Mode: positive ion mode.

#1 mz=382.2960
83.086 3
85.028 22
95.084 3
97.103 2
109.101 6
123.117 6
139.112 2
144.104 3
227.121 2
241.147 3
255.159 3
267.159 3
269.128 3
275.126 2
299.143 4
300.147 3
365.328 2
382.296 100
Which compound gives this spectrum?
Ion formula C22H40NO4+; adduct and structure open. (p = 1.00). RT = 4.2 min

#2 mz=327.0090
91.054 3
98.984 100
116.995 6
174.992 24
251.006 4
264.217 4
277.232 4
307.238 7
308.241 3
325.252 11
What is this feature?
C9H19Cl3O4P+; most likely C9H18Cl3O4P as [M+H]+. No structure assigned. Likely class: Organic phosphoric acids and derivatives. (p = 0.94). RT = 4.2 min.
Possible structures for C9H18Cl3O4P [M+H]+ (probability): Tris(1-chloro-2-propyl)phosphate, CC(CCl)OP(=O)(OC(C)CCl)OC(C)CCl: 0.25; Tris(2-chloropropyl) phosphate, CC(Cl)COP(=O)(OCC(C)Cl)OCC(C)Cl: 0.25; 1-chloropropan-2-yl bis(2-chloropropyl) phosphate, CC(Cl)COP(=O)(OCC(C)Cl)OC(C)CCl: 0.04; something else: 0.46

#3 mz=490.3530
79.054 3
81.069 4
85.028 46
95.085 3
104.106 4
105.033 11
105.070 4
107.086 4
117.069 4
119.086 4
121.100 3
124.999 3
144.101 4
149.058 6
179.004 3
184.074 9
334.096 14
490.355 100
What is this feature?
Ion formula C29H48NO5+; adduct and structure open. (p = 0.93). RT = 4.8 min

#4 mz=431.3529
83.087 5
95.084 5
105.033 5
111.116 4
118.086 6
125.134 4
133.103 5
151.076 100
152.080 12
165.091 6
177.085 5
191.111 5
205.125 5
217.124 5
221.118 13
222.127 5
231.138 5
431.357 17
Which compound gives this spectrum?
Ion formula C28H47O3+; adduct and structure open. (p = 0.94). RT = 4.9 min

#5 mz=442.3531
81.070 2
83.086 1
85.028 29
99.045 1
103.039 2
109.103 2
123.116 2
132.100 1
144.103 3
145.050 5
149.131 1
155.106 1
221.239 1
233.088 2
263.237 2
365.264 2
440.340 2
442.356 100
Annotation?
CAR 18:1;O, C25H47NO5, [M+H]+; acylcarnitine by its class-specific fragments. RT = 4.9 min

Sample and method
Organism: Homo sapiens
Mass spectrometer: maXis
Material: stool
Recent antibiotic use: Never
Clinical group: rotavirus vaccine responder
Extract: ethanol extraction
Project: CMI - UVA Fecal Metabolomics 10.11.2018
